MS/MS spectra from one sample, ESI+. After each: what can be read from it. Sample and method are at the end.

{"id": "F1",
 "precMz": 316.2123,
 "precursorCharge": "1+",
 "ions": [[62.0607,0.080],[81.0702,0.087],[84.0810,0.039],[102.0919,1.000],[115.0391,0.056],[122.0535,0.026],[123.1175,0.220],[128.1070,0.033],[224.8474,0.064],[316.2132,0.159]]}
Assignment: Ion C16H30NO5+, likely [M+H]+ of C16H29NO5; structure open. Class: Fatty Acyls. Confidence 0.90. It comes off at 2.6 min.
Structure candidates for C16H29NO5 [M+H]+, most likely first: COC(=O)CCC(=O)OCCN1C(C)(C)CC(O)CC1(C)C, p=0.11 | CC1(C)CC(OC(=O)CCCC(=O)O)CC(C)(C)N1CCO (in silico), p=0.03 | COC(=O)CCC(=O)OC1CC(C)(C)N(CCO)C(C)(C)C1 (in silico), p=0.03 | something else, p=0.83
Fragment ions: 62.0607 C2H8NO+ | 81.0702 C6H9+ | 102.0919 C5H12NO+ | 115.0391 C5H7O3+ | 123.1175 C9H15+ | 316.2132 precursor

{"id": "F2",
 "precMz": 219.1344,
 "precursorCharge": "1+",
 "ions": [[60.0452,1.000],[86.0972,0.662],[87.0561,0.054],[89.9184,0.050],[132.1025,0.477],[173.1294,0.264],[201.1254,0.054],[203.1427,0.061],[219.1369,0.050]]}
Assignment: [M+H]+ of Serylleucine (C9H18N2O4); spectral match. CC(C)CC(NC(=O)C(N)CO)C(=O)O A positional isomer or stereoisomer could give the same spectrum. It comes off at 1.3 min.
Fragment ions: 60.0452 C2H6NO+ | 86.0972 C5H12N+ | 87.0561 C3H7N2O+ | 132.1025 C6H14NO2+ (loss of C3H5NO2) | 173.1294 C8H17N2O2+ (loss of CH2O2) | 219.1369 precursor

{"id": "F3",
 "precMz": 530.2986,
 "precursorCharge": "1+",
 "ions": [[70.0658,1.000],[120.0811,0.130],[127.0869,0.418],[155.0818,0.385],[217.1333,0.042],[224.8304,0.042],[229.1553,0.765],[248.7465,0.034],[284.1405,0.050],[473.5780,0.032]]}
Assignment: Ion C27H40N5O6+, likely [M+H]+ of C27H39N5O6; structure open. Class: Polypeptides. Confidence 0.97. It comes off at 5.6 min.
Structure candidates for C27H39N5O6 [M+H]+, most likely first: CCC(C)C(NC(=O)C1CCCN1C(=O)C(Cc1ccccc1)NC(=O)C1CCCN1C(=O)CN)C(=O)O, p=0.49 | CC(C)CC(NC(=O)C1CCCN1C(=O)C(Cc1ccccc1)NC(=O)C1CCCN1C(=O)CN)C(=O)O, p=0.21 | something else, p=0.30
Fragment ions: 70.0658 C4H8N+ | 120.0811 C8H10N+ | 127.0869 C6H11N2O+ | 155.0818 C7H11N2O2+ | 229.1553 C11H21N2O3+ | 284.1405 C16H18N3O2+

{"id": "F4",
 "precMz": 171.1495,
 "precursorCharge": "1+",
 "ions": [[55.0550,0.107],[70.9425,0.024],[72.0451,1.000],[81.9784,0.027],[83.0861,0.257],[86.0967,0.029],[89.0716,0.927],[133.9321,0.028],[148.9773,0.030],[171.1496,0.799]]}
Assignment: Ion C9H19N2O+, likely [M+H]+ of C9H18N2O; structure open. Confidence 0.90. It comes off at 2.7 min.
Structure candidates for C9H18N2O [M+H]+, most likely first: 3-Cyclohexyl-1,1-dimethylurea, CN(C)C(=O)NC1CCCCC1, p=0.28 | something else, p=0.72
Fragment ions: 55.0550 C4H7+ | 72.0451 C3H6NO+ (loss of C6H13N) | 83.0861 C6H11+ (loss of C3H8N2O) | 89.0716 C3H9N2O+ (loss of C6H10) | 171.1496 precursor

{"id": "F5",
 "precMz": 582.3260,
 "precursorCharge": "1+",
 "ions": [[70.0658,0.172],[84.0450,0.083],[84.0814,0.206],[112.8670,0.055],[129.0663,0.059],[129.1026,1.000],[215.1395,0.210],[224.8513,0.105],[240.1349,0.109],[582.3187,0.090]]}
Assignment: The ion is C26H44N7O8+. Confidence 0.93. It comes off at 1.3 min.
Fragment ions: 70.0658 C4H8N+ | 84.0450 C4H6NO+ | 84.0814 C5H10N+ | 129.0663 C5H9N2O2+ | 129.1026 C6H13N2O+ | 215.1395 C10H19N2O3+ | 240.1349 C11H18N3O3+

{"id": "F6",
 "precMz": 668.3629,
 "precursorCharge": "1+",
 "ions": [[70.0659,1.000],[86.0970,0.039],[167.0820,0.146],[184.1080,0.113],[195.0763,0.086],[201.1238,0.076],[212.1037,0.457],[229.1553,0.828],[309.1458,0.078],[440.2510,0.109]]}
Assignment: Ion C30H50N7O10+, likely [M+H]+ of C30H49N7O10; structure open. Confidence 1.00. It comes off at 5.0 min.
Fragment ions: 70.0659 C4H8N+ | 167.0820 C8H11N2O2+ | 184.1080 C8H14N3O2+ | 195.0763 C9H11N2O3+ | 201.1238 C9H17N2O3+ | 212.1037 C9H14N3O3+ | 229.1553 C11H21N2O3+ | 309.1458 C15H21N2O5+

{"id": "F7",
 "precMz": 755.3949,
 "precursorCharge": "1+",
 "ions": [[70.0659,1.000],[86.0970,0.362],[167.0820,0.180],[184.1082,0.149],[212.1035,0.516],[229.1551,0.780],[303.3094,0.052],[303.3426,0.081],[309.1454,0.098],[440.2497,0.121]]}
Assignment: Ion C33H55N8O12+, likely [M+H]+ of C33H54N8O12; structure open. Class: Peptidomimetics. Confidence 0.98. It comes off at 4.8 min.
Structure candidates for C33H54N8O12 [M+H]+, most likely first: CCC(C)C(NC(=O)C1CCCN1C(=O)C(CC(N)=O)NC(=O)C1CCCN1C(=O)C(NC(=O)C(CC(=O)O)NC(=O)C(N)CO)C(C)CC)C(=O)O (in silico), p=0.10 | something else, p=0.90
Fragment ions: 70.0659 C4H8N+ | 86.0970 C5H12N+ | 167.0820 C8H11N2O2+ | 184.1082 C8H14N3O2+ | 212.1035 C9H14N3O3+ | 229.1551 C11H21N2O3+ | 309.1454 C15H21N2O5+ | 440.2497 C19H38NO10+

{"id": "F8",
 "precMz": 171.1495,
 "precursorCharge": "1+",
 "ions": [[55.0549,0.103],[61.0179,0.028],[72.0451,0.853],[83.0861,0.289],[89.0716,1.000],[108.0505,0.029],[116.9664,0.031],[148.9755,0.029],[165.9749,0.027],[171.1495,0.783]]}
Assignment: Ion C9H19N2O+, likely [M+H]+ of C9H18N2O; structure open. Confidence 0.90. It comes off at 2.0 min.
Structure candidates for C9H18N2O [M+H]+, most likely first: 3-Cyclohexyl-1,1-dimethylurea, CN(C)C(=O)NC1CCCCC1, p=0.28 | something else, p=0.72
Fragment ions: 55.0549 C4H7+ | 72.0451 C3H6NO+ (loss of C6H13N) | 83.0861 C6H11+ (loss of C3H8N2O) | 89.0716 C3H9N2O+ (loss of C6H10) | 171.1495 precursor

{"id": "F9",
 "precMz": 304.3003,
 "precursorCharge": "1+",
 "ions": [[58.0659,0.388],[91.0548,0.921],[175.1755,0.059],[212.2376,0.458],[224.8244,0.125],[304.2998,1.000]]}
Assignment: [M]+ of C21H38N: Benzododecinium, CCCCCCCCCCCC[N+](C)(C)Cc1ccccc1, or an isomer much like it. Confidence 0.97. It comes off at 10.5 min.
Structure candidates for C21H38N [M]+, most likely first: Benzododecinium, CCCCCCCCCCCC[N+](C)(C)Cc1ccccc1, p=0.97 | something else, p=0.03
Fragment ions: 58.0659 C3H8N+ | 91.0548 C7H7+ | 212.2376 C14H30N+ (loss of C7H8) | 304.2998 precursor

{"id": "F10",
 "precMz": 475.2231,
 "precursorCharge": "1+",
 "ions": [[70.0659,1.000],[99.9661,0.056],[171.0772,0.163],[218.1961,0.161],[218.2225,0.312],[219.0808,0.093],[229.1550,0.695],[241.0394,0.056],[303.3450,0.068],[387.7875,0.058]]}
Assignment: Ion C20H35N4O7S+, likely [M+H]+ of C20H34N4O7S; structure open. Confidence 0.95. It comes off at 4.5 min.
Structure candidates for C20H34N4O7S [M+H]+, most likely first: CCC(C)C(NC(=O)C1CCCN1C(=O)C(CCSC)NC(=O)C(N)CC(=O)O)C(=O)O (in silico), p=0.08 | CSCCC(NC(=O)C(N)CC(=O)O)C(=O)N1CCCC1C(=O)NC(CC(C)C)C(=O)O (in silico), p=0.04 | something else, p=0.88
Fragment ions: 70.0659 C4H8N+ | 171.0772 C7H11N2O3+ | 218.2225 C11H28N3O+ | 229.1550 C11H21N2O3+

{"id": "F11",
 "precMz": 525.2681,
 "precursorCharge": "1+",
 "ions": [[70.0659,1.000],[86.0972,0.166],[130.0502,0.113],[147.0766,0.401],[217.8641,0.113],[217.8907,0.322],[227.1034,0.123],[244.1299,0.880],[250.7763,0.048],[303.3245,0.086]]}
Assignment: Ion C23H37N6O8+, likely [M+H]+ of C23H36N6O8; structure open. Class: Polypeptides. Confidence 0.91. It comes off at 4.1 min.
Structure candidates for C23H36N6O8 [M+H]+, most likely first: CC(C)CC(NC(=O)CNC(=O)C1CCC(=O)N1)C(=O)N1CCCC1C(=O)NC(CCC(N)=O)C(=O)O (in silico), p=0.09 | CCC(C)C(NC(=O)CNC(=O)C1CCC(=O)N1)C(=O)N1CCCC1C(=O)NC(CCC(N)=O)C(=O)O (in silico), p=0.04 | something else, p=0.87
Fragment ions: 70.0659 C4H8N+ | 86.0972 C5H12N+ | 130.0502 C5H8NO3+ | 147.0766 C5H11N2O3+ | 227.1034 C10H15N2O4+ | 244.1299 C10H18N3O4+

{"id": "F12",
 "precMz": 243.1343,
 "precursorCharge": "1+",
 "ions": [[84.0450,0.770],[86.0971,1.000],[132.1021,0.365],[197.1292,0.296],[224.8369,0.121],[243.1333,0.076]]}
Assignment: The ion is C11H19N2O4+. Confidence 1.00. It comes off at 1.4 min.
Fragment ions: 84.0450 C4H6NO+ | 86.0971 C5H12N+ | 132.1021 C6H14NO2+ | 197.1292 C10H17N2O2+ (loss of CH2O2) | 243.1333 precursor

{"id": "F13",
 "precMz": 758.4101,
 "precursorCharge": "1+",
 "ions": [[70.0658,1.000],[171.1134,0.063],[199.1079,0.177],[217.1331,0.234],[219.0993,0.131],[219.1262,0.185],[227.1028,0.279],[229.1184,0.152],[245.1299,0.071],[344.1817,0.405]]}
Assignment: Ion C37H56N7O10+, likely [M+H]+ of C37H55N7O10; structure open. Confidence 0.96. It comes off at 5.5 min.
Structure candidates for C37H55N7O10 [M+H]+, most likely first: CC(NC(=O)C(N)C(C)C)C(=O)N1CCCC1C(=O)NC(Cc1ccccc1)C(=O)N1CCCC1C(=O)NC(CCC(=O)O)C(=O)NC(C(=O)O)C(C)C (in silico), p=0.19 | something else, p=0.81
Fragment ions: 70.0658 C4H8N+ | 171.1134 C8H15N2O2+ | 199.1079 C9H15N2O3+ | 217.1331 C11H15N5+• | 219.1262 C13H17NO2+• | 227.1028 C10H15N2O4+ | 229.1184 C10H17N2O4+ | 245.1299 C14H17N2O2+ | 344.1817 C13H24N6O5+•

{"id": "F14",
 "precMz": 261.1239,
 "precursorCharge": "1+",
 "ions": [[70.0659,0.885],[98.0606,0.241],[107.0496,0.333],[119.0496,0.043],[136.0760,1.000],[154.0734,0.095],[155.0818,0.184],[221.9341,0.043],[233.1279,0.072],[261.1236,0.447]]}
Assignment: [M+H]+, C14H16N2O3, O=C1C(Cc2ccc(O)cc2)N=C(O)C2CCCN12, cyclo(tyrosyl-prolyl) [level 2]. It comes off at 3.4 min.
Fragment ions: 70.0659 C4H8N+ pyrrolinium (proline/pyrrolidine immonium) | 98.0606 C5H8NO+ | 107.0496 C7H7O+ hydroxybenzyl | 119.0496 C8H7O+ | 136.0760 C8H10NO+ tyrosine immonium | 155.0818 C7H11N2O2+ (piece *C1N=C(O)C2CCCN2C1=O) | 261.1236 precursor

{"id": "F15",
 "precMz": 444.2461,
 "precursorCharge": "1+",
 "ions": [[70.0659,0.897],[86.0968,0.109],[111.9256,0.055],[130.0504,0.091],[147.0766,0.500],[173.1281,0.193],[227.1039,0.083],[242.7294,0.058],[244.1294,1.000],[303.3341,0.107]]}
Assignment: Ion C19H34N5O7+, likely [M+H]+ of C19H33N5O7; structure open. Confidence 0.95. It comes off at 1.6 min.
Fragment ions: 70.0659 C4H8N+ | 86.0968 C5H12N+ | 130.0504 C5H8NO3+ | 147.0766 C5H11N2O3+ | 227.1039 C10H15N2O4+ | 244.1294 C10H18N3O4+

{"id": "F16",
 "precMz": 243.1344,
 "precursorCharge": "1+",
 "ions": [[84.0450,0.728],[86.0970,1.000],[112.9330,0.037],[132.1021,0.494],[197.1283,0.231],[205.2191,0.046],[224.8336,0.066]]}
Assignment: The ion is C11H19N2O4+. Class: Carboxylic acids and derivatives. Confidence 1.00. It comes off at 4.2 min.
Fragment ions: 84.0450 C4H6NO+ | 86.0970 C5H12N+ | 132.1021 C6H14NO2+ | 197.1283 C10H17N2O2+ (loss of CH2O2)

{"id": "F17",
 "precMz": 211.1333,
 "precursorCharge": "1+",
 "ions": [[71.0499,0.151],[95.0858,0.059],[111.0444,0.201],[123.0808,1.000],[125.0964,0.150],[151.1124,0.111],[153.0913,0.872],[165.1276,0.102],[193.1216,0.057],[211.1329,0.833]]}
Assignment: The ion is C12H19O3+. Confidence 1.00. It comes off at 7.9 min.
Fragment ions: 71.0499 C4H7O+ | 95.0858 C7H11+ | 111.0444 C6H7O2+ | 123.0808 C8H11O+ (loss of C4H8O2) | 125.0964 C8H13O+ (loss of C4H6O2) | 151.1124 C10H15O+ (loss of C2H4O2) | 153.0913 C9H13O2+ (loss of C3H6O) | 165.1276 C11H17O+ (loss of CH2O2) | 211.1329 precursor

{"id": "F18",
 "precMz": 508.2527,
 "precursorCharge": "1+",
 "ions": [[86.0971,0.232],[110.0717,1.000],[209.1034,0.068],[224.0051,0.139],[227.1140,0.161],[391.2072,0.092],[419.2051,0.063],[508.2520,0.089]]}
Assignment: Ion C22H34N7O7+, likely [M+H]+ of C22H33N7O7; structure open. Class: Polypeptides. Confidence 0.96. It comes off at 2.5 min.
Structure candidates for C22H33N7O7 [M+H]+, most likely first: CCC(C)C(NC(=O)CNC(=O)C1CCC(=O)N1)C(=O)NC(Cc1cnc[nH]1)C(=O)NC(C)C(=O)O (in silico), p=0.21 | something else, p=0.79
Fragment ions: 86.0971 C5H12N+ | 110.0717 C5H8N3+ | 419.2051 C19H27N6O5+ (loss of C3H7NO2) | 508.2520 precursor

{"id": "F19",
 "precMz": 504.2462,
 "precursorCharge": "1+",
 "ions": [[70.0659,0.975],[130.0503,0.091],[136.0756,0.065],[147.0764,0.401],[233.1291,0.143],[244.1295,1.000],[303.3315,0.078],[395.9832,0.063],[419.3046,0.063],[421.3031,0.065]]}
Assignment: Ion C24H34N5O7+, likely [M+H]+ of C24H33N5O7; structure open. Confidence 0.97. It comes off at 3.6 min.
Structure candidates for C24H33N5O7 [M+H]+, most likely first: NC(=O)CCC(NC(=O)C1CCCN1C(=O)C(Cc1ccc(O)cc1)NC(=O)C1CCCN1)C(=O)O (in silico), p=0.23 | something else, p=0.77
Fragment ions: 70.0659 C4H8N+ | 130.0503 C5H8NO3+ | 136.0756 C8H10NO+ | 147.0764 C5H11N2O3+ | 233.1291 C13H17N2O2+ | 244.1295 C10H18N3O4+

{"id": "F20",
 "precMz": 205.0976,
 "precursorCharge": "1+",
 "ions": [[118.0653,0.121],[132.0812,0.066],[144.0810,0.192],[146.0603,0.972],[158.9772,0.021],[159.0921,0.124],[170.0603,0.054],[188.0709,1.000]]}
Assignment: C11H12N2O2, seen as [M+H]+. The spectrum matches Tryptophan, NC(Cc1c[nH]c2ccccc12)C(=O)O (MSI level 2). The isomer O=C(O)CNCc1c[nH]c2ccccc12 fits about as well. It comes off at 2.1 min.
Fragment ions: 118.0653 C8H8N+ (loss of C3H5NO2) | 132.0812 C9H10N+ (loss of C2H3NO2) | 144.0810 C10H10N+ (loss of CH3NO2) | 146.0603 C9H8NO+ (loss of C2H5NO) | 159.0921 C10H11N2+ (loss of CH2O2) | 170.0603 C11H8NO+ (loss of H2O + NH3) | 188.0709 C11H10NO2+ (loss of NH3)

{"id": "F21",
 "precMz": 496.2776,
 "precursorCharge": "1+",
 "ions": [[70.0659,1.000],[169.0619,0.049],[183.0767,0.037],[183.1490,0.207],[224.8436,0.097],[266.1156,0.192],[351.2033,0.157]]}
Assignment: Ion C23H38N5O7+, likely [M+H]+ of C23H37N5O7; structure open. Confidence 0.93. It comes off at 5.3 min.
Structure candidates for C23H37N5O7 [M+H]+, most likely first: CCC(C)C(NC(=O)C1CCCN1C(=O)CNC(=O)C1CCC(=O)N1)C(=O)NC(C(=O)O)C(C)C (in silico), p=0.08 | CC(C)CC(NC(=O)C1CCCN1C(=O)CNC(=O)C1CCC(=O)N1)C(=O)NC(C(=O)O)C(C)C (in silico), p=0.06 | something else, p=0.86
Fragment ions: 70.0659 C4H8N+ | 169.0619 C7H9N2O3+ | 183.1490 C10H19N2O+ | 266.1156 C14H18O5+• | 351.2033 C17H27N4O4+

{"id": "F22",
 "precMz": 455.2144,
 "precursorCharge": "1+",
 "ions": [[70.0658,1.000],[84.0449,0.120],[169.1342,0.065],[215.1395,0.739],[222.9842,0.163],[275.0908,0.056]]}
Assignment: Ion C20H31N4O8+, likely [M+H]+ of C20H30N4O8; structure open. Confidence 0.94. It comes off at 3.5 min.
Structure candidates for C20H30N4O8 [M+H]+, most likely first: CC(C)C(NC(=O)C1CCCN1C(=O)C(CCC(=O)O)NC(=O)C1CCC(=O)N1)C(=O)O (in silico), p=0.20 | something else, p=0.80
Fragment ions: 70.0658 C4H8N+ | 84.0449 C4H6NO+ | 169.1342 C9H17N2O+ | 215.1395 C10H19N2O3+

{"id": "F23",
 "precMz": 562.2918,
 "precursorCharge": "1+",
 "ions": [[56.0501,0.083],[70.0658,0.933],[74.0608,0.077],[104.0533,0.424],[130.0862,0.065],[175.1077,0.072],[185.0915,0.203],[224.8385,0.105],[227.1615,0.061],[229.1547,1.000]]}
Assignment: The ion is C24H44N5O8S+. Confidence 0.99. It comes off at 4.4 min.
Fragment ions: 56.0501 C3H6N+ | 70.0658 C4H8N+ | 74.0608 C3H8NO+ | 104.0533 C4H10NS+ | 130.0862 C6H12NO2+ | 175.1077 C7H15N2O3+ | 185.0915 C6H11N5O2+• | 229.1547 C11H21N2O3+

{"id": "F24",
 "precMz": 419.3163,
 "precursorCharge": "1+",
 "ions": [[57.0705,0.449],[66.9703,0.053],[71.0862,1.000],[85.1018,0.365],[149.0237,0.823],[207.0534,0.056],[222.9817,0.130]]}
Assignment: Level 4: C26H42O4 | [M+H]+. It comes off at 3.9 min.
Fragment ions: 57.0705 C4H9+ | 71.0862 C5H11+ | 85.1018 C6H13+ | 149.0237 C8H5O3+

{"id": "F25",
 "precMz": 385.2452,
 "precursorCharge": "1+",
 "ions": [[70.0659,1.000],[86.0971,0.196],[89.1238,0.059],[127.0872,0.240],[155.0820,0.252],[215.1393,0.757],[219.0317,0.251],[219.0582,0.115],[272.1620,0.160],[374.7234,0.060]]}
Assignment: Ion C18H33N4O5+, likely [M+H]+ of C18H32N4O5; structure open. Confidence 0.96. It comes off at 3.5 min.
Structure candidates for C18H32N4O5 [M+H]+, most likely first: CC(C)CC(N)C(=O)NCC(=O)N1CCCC1C(=O)NC(C(=O)O)C(C)C (in silico), p=0.11 | CCC(C)C(N)C(=O)NCC(=O)N1CCCC1C(=O)NC(C(=O)O)C(C)C (in silico), p=0.09 | something else, p=0.80
Fragment ions: 70.0659 C4H8N+ | 86.0971 C5H12N+ | 127.0872 C6H11N2O+ | 155.0820 C7H11N2O2+ | 215.1393 C10H19N2O3+ | 272.1620 C12H22N3O4+

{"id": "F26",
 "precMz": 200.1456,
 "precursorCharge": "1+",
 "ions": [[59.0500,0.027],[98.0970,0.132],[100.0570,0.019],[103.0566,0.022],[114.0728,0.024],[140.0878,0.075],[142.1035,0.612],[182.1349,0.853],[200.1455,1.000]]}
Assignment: Triisopropanolamine borate, C9H18BNO3, [M+H]+, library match (level 2). SMILES CC1CN2CC(C)OB(O1)OC(C)C2. It comes off at 1.4 min.

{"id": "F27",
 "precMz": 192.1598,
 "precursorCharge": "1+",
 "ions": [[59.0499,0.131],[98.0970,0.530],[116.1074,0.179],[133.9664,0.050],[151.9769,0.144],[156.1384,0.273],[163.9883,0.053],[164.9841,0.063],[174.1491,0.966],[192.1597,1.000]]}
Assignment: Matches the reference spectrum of Triisopropanolamine. Formula C9H21NO3, ion [M+H]+, structure CC(O)CN(CC(C)O)CC(C)O. It comes off at 1.5 min.
Fragment ions: 59.0499 C3H7O+ | 98.0970 C6H12N+ (loss of C3H10O3) | 116.1074 C6H14NO+ (loss of C3H8O2) | 156.1384 C9H18NO+ (loss of 2 H2O) | 174.1491 C9H20NO2+ (loss of H2O) | 192.1597 precursor

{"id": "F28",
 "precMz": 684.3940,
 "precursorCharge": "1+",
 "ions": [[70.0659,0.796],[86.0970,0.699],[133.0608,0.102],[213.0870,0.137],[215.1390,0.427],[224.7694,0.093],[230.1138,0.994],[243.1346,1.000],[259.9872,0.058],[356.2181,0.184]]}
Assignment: Ion C31H54N7O10+, likely [M+H]+ of C31H53N7O10; structure open. Confidence 0.97. It comes off at 4.6 min.
Fragment ions: 70.0659 C4H8N+ | 86.0970 C5H12N+ | 133.0608 C4H9N2O3+ | 213.0870 C9H13N2O4+ | 215.1390 C10H19N2O3+ | 230.1138 C9H16N3O4+ | 243.1346 C11H19N2O4+ | 356.2181 C15H28N6O4+•

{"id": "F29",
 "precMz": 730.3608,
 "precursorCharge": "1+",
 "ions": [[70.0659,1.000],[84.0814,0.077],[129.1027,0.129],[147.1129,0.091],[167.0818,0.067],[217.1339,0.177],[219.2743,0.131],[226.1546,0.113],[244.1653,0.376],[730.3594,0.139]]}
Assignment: Ion C35H52N7O8S+, likely [M+H]+ of C35H51N7O8S; structure open. Confidence 0.98. It comes off at 5.1 min.
Structure candidates for C35H51N7O8S [M+H]+, most likely first: CSCCC(NC(=O)C1CCC(=O)N1)C(=O)N1CCCC1C(=O)NC(Cc1ccccc1)C(=O)N1CCCC1C(=O)NC(CCCCN)C(=O)O (in silico), p=0.23 | something else, p=0.77
Fragment ions: 70.0659 C4H8N+ | 84.0814 C5H10N+ | 129.1027 C6H13N2O+ | 147.1129 C6H15N2O2+ | 167.0818 C8H11N2O2+ | 217.1339 C13H17N2O+ | 226.1546 C9H18N6O+• | 730.3594 precursor

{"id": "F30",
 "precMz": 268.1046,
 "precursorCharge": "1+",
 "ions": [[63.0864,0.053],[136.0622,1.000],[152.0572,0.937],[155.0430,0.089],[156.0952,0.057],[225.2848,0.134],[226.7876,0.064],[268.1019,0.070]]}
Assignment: The ion is C10H14N5O4+. Confidence 0.95. It comes off at 1.3 min.
Structure candidates for C10H13N5O4 [M+H]+, most likely first: Nc1nc(=O)c2ncn(C3OC(CO)CC3O)c2[nH]1, p=0.06 | 2-(hydroxymethyl)-5-(2-imino-1H-purin-9-yl)oxolane-3,4-diol, N=c1nc2c(c[nH]1)ncn2C1OC(CO)C(O)C1O, p=0.04 | Nc1c2ncn(C3OC(CO)CC3O)c2nc[n+]1[O-] (in silico), p=0.03 | 8-Oxo-2-deoxyadenosine, Nc1ncnc2c1[nH]c(=O)n2C1CC(O)C(CO)O1, p=0.03 | something else, p=0.84
Fragment ions: 136.0622 C5H6N5+ | 152.0572 C5H6N5O+ | 268.1019 precursor

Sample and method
MS platform: Q Exactive HF
Run details: medium: BG11; run type: medium control; treatment: CutA protein flow injection; extract: 20% methanol
Dataset: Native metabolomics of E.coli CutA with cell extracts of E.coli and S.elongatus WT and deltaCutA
